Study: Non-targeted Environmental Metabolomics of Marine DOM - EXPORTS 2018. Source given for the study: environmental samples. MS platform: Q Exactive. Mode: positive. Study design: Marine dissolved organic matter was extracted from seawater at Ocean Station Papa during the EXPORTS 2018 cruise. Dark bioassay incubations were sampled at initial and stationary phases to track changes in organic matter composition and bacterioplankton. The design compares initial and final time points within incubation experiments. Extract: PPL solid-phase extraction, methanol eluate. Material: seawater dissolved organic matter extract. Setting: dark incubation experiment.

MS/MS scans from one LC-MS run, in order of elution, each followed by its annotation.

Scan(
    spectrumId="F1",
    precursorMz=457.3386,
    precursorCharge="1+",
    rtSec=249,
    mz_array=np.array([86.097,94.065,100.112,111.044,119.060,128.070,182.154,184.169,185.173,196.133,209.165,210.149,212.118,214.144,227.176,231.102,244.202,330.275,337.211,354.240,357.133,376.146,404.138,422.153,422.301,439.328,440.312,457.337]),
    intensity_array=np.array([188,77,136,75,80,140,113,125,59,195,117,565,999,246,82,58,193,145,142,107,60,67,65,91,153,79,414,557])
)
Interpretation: C23H45N4O5+; most likely C23H44N4O5 as [M+H]+. No structure assigned. (p = 0.82).
Peak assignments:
- 457.337: C23H45N4O5+ (precursor)
- 440.312: C23H42N3O5+
- 439.328: C23H43N4O4+
- 422.301: C23H40N3O4+
- 354.240: C18H32N3O4+
- 330.275: C17H36N3O3+
- 244.202: C12H26N3O2+
- 231.102: C14H15O3+
- 227.176: C12H23N2O2+
- 214.144: C11H20NO3+
- 212.118: C13H14N3+
- 210.149: C12H20NO2+
- 209.165: C12H21N2O+
- 196.133: C11H18NO2+
- 184.169: C11H22NO+
- 182.154: C11H20NO+
- 128.070: C6H10NO2+
- 119.060: C7H7N2+
- 111.044: C6H7O2+
- 100.112: C6H14N+
- 94.065: C6H8N+
- 86.097: C5H12N+

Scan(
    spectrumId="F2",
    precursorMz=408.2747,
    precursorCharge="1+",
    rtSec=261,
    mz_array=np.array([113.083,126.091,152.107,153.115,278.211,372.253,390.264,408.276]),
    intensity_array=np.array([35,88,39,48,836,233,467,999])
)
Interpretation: Composition C23H38NO5+; not identified further. (p = 0.91).
Peak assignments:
- 408.276: C23H38NO5+ (precursor)
- 390.264: C23H36NO4+
- 372.253: C23H34NO3+
- 278.211: C17H28NO2+
- 152.107: C9H14NO+
- 126.091: C7H12NO+

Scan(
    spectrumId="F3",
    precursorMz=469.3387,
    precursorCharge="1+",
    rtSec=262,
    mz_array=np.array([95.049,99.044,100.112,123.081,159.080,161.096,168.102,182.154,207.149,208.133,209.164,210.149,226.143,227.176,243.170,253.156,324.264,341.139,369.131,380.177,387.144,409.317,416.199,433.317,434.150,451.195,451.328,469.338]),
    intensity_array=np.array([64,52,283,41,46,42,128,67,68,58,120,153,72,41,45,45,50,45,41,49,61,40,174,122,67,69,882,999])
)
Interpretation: C24H45N4O5+; most likely C24H44N4O5 as [M+H]+. No structure assigned. Class: Lactams. (p = 0.90).
Peak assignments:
- 469.338: C24H45N4O5+ (precursor)
- 451.328: C24H43N4O4+
- 433.317: C24H41N4O3+
- 409.317: C22H41N4O3+
- 324.264: C18H34N3O2+
- 253.156: C13H21N2O3+
- 243.170: C12H23N2O3+
- 227.176: C12H23N2O2+
- 226.143: C12H20NO3+
- 210.149: C12H20NO2+
- 209.164: C12H21N2O+
- 208.133: C12H18NO2+
- 207.149: C12H19N2O+
- 182.154: C11H20NO+
- 168.102: C9H14NO2+
- 161.096: C11H13O+
- 159.080: C11H11O+
- 100.112: C6H14N+
- 99.044: C5H7O2+
- 95.049: C6H7O+

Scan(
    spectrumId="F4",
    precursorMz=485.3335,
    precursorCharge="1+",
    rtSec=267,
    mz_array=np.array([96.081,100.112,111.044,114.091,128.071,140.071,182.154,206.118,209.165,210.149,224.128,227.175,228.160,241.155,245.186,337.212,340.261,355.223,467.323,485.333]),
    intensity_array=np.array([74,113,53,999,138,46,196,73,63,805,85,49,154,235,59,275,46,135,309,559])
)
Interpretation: C24H45N4O6+; most likely C24H44N4O6 as [M+H]+. No structure assigned. (p = 0.99).
Peak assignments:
- 485.333: C24H45N4O6+ (precursor)
- 467.323: C24H43N4O5+
- 355.223: C18H31N2O5+
- 337.212: C18H29N2O4+
- 245.186: C12H25N2O3+
- 241.155: C12H21N2O3+
- 228.160: C12H22NO3+
- 227.175: C12H23N2O2+
- 224.128: C12H18NO3+
- 210.149: C12H20NO2+
- 209.165: C12H21N2O+
- 206.118: C12H16NO2+
- 182.154: C11H20NO+
- 140.071: C7H10NO2+
- 128.071: C6H10NO2+
- 114.091: C6H12NO+
- 111.044: C6H7O2+
- 100.112: C6H14N+
- 96.081: C6H10N+

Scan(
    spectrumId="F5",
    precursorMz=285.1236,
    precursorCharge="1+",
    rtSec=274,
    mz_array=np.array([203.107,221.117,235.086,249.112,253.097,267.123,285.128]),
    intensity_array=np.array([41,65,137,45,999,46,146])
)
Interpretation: C16H17N2O3+; most likely C16H16N2O3 as [M+H]+. No structure assigned. (p = 0.96).
Peak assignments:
- 253.097: C15H13N2O2+
- 235.086: C15H11N2O+
- 203.107: C13H15O2+

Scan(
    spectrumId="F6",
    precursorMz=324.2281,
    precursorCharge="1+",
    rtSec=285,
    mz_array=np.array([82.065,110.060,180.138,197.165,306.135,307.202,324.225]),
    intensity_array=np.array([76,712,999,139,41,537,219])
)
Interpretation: Composition C17H30N3O3+; not identified further. (p = 0.97).
Peak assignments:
- 324.225: C17H30N3O3+ (precursor)
- 307.202: C17H27N2O3+
- 197.165: C11H21N2O+
- 180.138: C11H18NO+
- 110.060: C6H8NO+
- 82.065: C5H8N+

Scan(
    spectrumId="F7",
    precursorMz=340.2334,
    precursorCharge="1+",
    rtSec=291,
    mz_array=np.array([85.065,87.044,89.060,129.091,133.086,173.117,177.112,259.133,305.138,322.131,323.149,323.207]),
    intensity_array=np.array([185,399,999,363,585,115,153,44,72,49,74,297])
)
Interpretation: C15H34NO7+; most likely C15H30O7 as [M+NH4]+. No structure assigned. (p = 1.00).
Candidates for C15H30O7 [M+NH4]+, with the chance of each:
- C=CCOCCOCCOCCOCCOCCOCCO, p=0.43
- C=C(C)OCCOCCOCCOCCOCCOCCO, p=0.04
- none of these, p=0.53
Peak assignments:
- 323.207: C15H31O7+
- 177.112: C8H17O4+
- 173.117: C9H17O3+
- 133.086: C6H13O3+
- 129.091: C7H13O2+
- 89.060: C4H9O2+
- 87.044: C4H7O2+
- 85.065: C5H9O+

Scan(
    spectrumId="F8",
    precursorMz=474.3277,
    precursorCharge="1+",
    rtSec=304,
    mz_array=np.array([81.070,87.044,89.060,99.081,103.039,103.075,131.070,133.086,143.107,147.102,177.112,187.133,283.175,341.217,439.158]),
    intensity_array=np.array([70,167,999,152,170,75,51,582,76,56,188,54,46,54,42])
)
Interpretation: C21H48NO10+; most likely C21H44O10 as [M+NH4]+. No structure assigned. (p = 0.97).
Peak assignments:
- 341.217: C15H33O8+
- 283.175: C12H27O7+
- 187.133: C10H19O3+
- 177.112: C8H17O4+
- 147.102: C7H15O3+
- 143.107: C8H15O2+
- 133.086: C6H13O3+
- 131.070: C6H11O3+
- 103.075: C5H11O2+
- 103.039: C4H7O3+
- 99.081: C6H11O+
- 89.060: C4H9O2+
- 87.044: C4H7O2+
- 81.070: C6H9+

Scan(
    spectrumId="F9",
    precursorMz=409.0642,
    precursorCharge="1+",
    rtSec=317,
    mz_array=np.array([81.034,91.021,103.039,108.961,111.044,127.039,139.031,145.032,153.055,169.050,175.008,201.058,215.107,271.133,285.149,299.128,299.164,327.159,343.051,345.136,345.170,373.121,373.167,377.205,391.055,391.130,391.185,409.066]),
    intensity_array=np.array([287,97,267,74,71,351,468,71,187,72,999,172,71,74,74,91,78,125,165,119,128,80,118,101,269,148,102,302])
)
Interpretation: Formula only (level 4): ion C14H11F2N8O3S+; adduct uncertain.
Peak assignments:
- 409.066: C14H11F2N8O3S+ (precursor)
- 391.055: C14H9F2N8O2S+
- 201.058: C7H7F2N4O+
- 111.044: C6H7O2+
- 103.039: C4H7O3+
- 91.021: C3H7OS+

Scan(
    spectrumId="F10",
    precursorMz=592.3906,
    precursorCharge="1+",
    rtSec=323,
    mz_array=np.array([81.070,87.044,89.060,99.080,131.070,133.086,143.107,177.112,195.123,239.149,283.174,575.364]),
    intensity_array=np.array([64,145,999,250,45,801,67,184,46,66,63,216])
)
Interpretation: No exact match. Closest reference: dodecaethylene glycol, OCCOCCOCCOCCOCCOCCOCCOCCOCCOCCOCCOCCO ([M+NH4]+ 564.3590), shifted by +28.0313 (+C2H4). Ion C26H58NO13+, neutral C26H54O13. Treat the relationship as a lead only.
Peak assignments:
- 575.364: C26H55O13+
- 177.112: C8H17O4+
- 133.086: C6H13O3+
- 131.070: C6H11O3+
- 89.060: C4H9O2+
- 87.044: C4H7O2+

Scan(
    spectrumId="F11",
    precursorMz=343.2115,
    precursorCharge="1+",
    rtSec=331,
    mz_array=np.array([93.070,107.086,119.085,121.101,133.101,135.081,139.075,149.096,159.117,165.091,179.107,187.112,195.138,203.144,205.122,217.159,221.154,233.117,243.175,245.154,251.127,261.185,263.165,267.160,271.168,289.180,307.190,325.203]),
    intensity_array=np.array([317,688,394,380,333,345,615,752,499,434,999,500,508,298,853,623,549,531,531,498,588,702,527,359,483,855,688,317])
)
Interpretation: Composition C18H31O6+; not identified further. (p = 1.00).
Peak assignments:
- 307.190: C18H27O4+
- 289.180: C18H25O3+
- 267.160: C15H23O4+
- 263.165: C16H23O3+
- 261.185: C17H25O2+
- 245.154: C16H21O2+
- 243.175: C17H23O+
- 221.154: C14H21O2+
- 217.159: C15H21O+
- 195.138: C12H19O2+
- 187.112: C13H15O+
- 179.107: C11H15O2+
- 165.091: C10H13O2+
- 159.117: C12H15+
- 149.096: C10H13O+
- 139.075: C8H11O2+
- 135.081: C9H11O+
- 133.101: C10H13+
- 121.101: C9H13+
- 119.085: C9H11+
- 107.086: C8H11+
- 93.070: C7H9+

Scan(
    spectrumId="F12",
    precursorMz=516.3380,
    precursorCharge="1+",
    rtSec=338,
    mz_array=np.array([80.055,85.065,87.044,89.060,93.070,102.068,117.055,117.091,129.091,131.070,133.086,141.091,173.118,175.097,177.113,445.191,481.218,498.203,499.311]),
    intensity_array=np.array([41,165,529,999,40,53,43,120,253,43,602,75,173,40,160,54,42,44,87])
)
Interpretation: C23H50NO11+; most likely C23H46O11 as [M+NH4]+. No structure assigned. (p = 0.95).
Candidates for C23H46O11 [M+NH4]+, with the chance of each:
- C=CCOCCOCCOCCOCCOCCOCCOCCOCCOCCOCCO, p=0.34
- none of these, p=0.66
Peak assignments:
- 499.311: C23H47O11+
- 177.113: C8H17O4+
- 175.097: C8H15O4+
- 173.118: C9H17O3+
- 141.091: C8H13O2+
- 133.086: C6H13O3+
- 131.070: C6H11O3+
- 129.091: C7H13O2+
- 117.091: C6H13O2+
- 117.055: C5H9O3+
- 93.070: C7H9+
- 89.060: C4H9O2+
- 87.044: C4H7O2+
- 85.065: C5H9O+

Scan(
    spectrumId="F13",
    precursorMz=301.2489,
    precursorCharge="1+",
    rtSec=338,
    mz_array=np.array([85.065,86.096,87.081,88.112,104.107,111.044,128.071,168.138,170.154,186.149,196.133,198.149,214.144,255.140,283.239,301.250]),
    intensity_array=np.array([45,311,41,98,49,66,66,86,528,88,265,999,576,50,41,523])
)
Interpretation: C16H33N2O3+; most likely C16H32N2O3 as [M+H]+. No structure assigned. (p = 0.97).
Candidates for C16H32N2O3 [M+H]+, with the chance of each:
- CCCCCNC(=O)CCCCC(=O)NCCCCCO (in silico), p=0.18
- none of these, p=0.82
Peak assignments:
- 301.250: C16H33N2O3+ (precursor)
- 214.144: C11H20NO3+
- 198.149: C11H20NO2+
- 186.149: C10H20NO2+
- 170.154: C10H20NO+
- 168.138: C10H18NO+
- 128.071: C6H10NO2+
- 111.044: C6H7O2+
- 104.107: C5H14NO+
- 88.112: C5H14N+
- 87.081: C5H11O+
- 86.096: C5H12N+
- 85.065: C5H9O+

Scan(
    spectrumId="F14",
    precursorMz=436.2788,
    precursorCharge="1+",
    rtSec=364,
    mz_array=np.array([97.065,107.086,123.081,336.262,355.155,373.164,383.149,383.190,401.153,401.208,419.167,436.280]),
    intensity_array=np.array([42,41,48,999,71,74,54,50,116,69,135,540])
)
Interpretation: C21H39N3NaO5+; most likely C21H39N3O5 as [M+Na]+. No structure assigned. Another ion of the same compound would help confirm this. (p = 0.90).
Peak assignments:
- 436.280: C21H39N3NaO5+ (precursor)
- 336.262: C17H35N3NaO2+
- 107.086: C8H11+
- 97.065: C6H9O+

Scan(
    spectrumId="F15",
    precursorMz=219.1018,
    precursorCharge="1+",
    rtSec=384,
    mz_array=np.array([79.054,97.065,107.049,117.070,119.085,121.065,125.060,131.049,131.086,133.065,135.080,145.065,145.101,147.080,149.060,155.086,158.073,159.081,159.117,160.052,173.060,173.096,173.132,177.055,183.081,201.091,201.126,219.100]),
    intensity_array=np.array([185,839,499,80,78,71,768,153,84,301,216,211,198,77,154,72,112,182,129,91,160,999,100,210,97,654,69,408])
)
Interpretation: Composition C13H15O3+; not identified further. (p = 1.00).
Peak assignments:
- 219.100: C13H15O3+ (precursor)
- 201.091: C13H13O2+
- 183.081: C13H11O+
- 177.055: C10H9O3+
- 173.096: C12H13O+
- 173.060: C11H9O2+
- 159.081: C11H11O+
- 158.073: C11H10O+•
- 155.086: C12H11+
- 149.060: C9H9O2+
- 147.080: C10H11O+
- 145.101: C11H13+
- 145.065: C10H9O+
- 135.080: C9H11O+
- 133.065: C9H9O+
- 131.086: C10H11+
- 131.049: C9H7O+
- 125.060: C7H9O2+
- 121.065: C8H9O+
- 119.085: C9H11+
- 117.070: C9H9+
- 107.049: C7H7O+
- 97.065: C6H9O+
- 79.054: C6H7+

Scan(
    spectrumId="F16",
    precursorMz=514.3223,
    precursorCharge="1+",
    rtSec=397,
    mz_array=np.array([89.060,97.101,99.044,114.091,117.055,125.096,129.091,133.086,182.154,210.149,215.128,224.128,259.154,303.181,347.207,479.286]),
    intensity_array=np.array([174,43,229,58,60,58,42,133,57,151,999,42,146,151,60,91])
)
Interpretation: C23H48NO11+; most likely C23H44O11 as [M+NH4]+. No structure assigned. (p = 0.93).
Peak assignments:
- 479.286: C23H43O10+
- 259.154: C13H23O5+
- 224.128: C12H18NO3+
- 215.128: C11H19O4+
- 210.149: C12H20NO2+
- 182.154: C11H20NO+
- 133.086: C6H13O3+
- 129.091: C7H13O2+
- 125.096: C8H13O+
- 117.055: C5H9O3+
- 99.044: C5H7O2+
- 97.101: C7H13+
- 89.060: C4H9O2+

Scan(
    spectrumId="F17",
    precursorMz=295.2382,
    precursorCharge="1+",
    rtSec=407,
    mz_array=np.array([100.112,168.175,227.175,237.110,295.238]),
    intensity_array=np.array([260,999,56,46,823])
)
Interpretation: Composition C17H31N2O2+; not identified further. (p = 0.97).
Peak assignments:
- 295.238: C17H31N2O2+ (precursor)
- 227.175: C12H23N2O2+
- 168.175: C11H22N+
- 100.112: C6H14N+

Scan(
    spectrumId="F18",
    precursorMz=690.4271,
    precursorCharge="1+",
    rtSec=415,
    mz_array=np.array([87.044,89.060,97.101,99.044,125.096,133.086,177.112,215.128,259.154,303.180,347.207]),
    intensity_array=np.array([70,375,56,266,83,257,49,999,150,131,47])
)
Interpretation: C31H64NO15+; most likely C31H60O15 as [M+NH4]+. No structure assigned. (p = 0.96).
Candidates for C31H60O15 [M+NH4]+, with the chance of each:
- O=C(O)CCCCCCCC(=O)OCCOCCOCCOCCOCCOCCOCCOCCOCCOCCOCCO (in silico), p=0.20
- none of these, p=0.80
Peak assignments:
- 347.207: C17H31O7+
- 303.180: C15H27O6+
- 259.154: C13H23O5+
- 215.128: C11H19O4+
- 177.112: C8H17O4+
- 133.086: C6H13O3+
- 125.096: C8H13O+
- 99.044: C5H7O2+
- 97.101: C7H13+
- 89.060: C4H9O2+
- 87.044: C4H7O2+

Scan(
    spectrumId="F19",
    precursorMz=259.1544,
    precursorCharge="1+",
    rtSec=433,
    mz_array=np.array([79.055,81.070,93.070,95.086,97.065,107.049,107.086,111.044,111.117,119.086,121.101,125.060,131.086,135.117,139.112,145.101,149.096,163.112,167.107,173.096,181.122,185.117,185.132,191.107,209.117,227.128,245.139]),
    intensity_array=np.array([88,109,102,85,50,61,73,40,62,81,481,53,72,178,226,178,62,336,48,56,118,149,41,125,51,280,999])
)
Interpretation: C13H23O5+; most likely C13H22O5 as [M+H]+. No structure assigned. (p = 0.96).
Peak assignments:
- 245.139: C12H21O5+
- 227.128: C12H19O4+
- 209.117: C12H17O3+
- 191.107: C12H15O2+
- 185.117: C10H17O3+
- 181.122: C11H17O2+
- 173.096: C12H13O+
- 167.107: C10H15O2+
- 163.112: C11H15O+
- 149.096: C10H13O+
- 145.101: C11H13+
- 139.112: C9H15O+
- 135.117: C10H15+
- 131.086: C10H11+
- 125.060: C7H9O2+
- 121.101: C9H13+
- 119.086: C9H11+
- 111.117: C8H15+
- 111.044: C6H7O2+
- 107.086: C8H11+
- 107.049: C7H7O+
- 97.065: C6H9O+
- 95.086: C7H11+
- 93.070: C7H9+
- 81.070: C6H9+
- 79.055: C6H7+

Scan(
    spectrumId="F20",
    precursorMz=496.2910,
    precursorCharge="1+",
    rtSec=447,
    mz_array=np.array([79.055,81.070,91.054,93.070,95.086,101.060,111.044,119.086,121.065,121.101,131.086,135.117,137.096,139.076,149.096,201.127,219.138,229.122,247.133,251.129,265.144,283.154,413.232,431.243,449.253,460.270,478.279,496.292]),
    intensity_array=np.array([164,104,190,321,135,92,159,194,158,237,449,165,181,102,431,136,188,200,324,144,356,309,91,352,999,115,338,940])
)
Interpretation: Composition C26H42NO8+; not identified further. (p = 0.98).
Peak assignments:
- 496.292: C26H42NO8+ (precursor)
- 478.279: C26H40NO7+
- 460.270: C26H38NO6+
- 449.253: C25H37O7+
- 431.243: C25H35O6+
- 413.232: C25H33O5+
- 283.154: C15H23O5+
- 265.144: C15H21O4+
- 251.129: C14H19O4+
- 247.133: C15H19O3+
- 229.122: C15H17O2+
- 219.138: C14H19O2+
- 201.127: C14H17O+
- 149.096: C10H13O+
- 139.076: C8H11O2+
- 137.096: C9H13O+
- 135.117: C10H15+
- 131.086: C10H11+
- 121.101: C9H13+
- 121.065: C8H9O+
- 119.086: C9H11+
- 111.044: C6H7O2+
- 101.060: C5H9O2+
- 95.086: C7H11+
- 93.070: C7H9+
- 91.054: C7H7+
- 81.070: C6H9+
- 79.055: C6H7+
